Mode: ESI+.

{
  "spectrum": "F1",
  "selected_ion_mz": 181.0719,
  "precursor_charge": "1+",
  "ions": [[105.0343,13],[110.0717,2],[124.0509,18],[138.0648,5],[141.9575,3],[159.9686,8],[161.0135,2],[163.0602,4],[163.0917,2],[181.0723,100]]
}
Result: Likely formula C7H8N4O2 ([M+H]+, ion C7H9N4O2+). Retention 2.1 min.
Ranked candidates for C7H8N4O2 [M+H]+: 0.36 Paraxanthine, Cn1c(O)nc2ncn(C)c2c1=O; 0.22 Theophylline, Cn1c(=O)c2[nH]cnc2n(C)c1=O; 0.13 Cn1c2ncnc-2c(O)n(C)c1=O; 0.29 none of these

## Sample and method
Organism: Homo sapiens
MS platform: maXis 4G
Preparation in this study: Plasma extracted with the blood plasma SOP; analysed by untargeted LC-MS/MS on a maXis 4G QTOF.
Material: blood plasma
Clinical group: healthy
Dataset: Nobel twin study blood plasma
MassIVE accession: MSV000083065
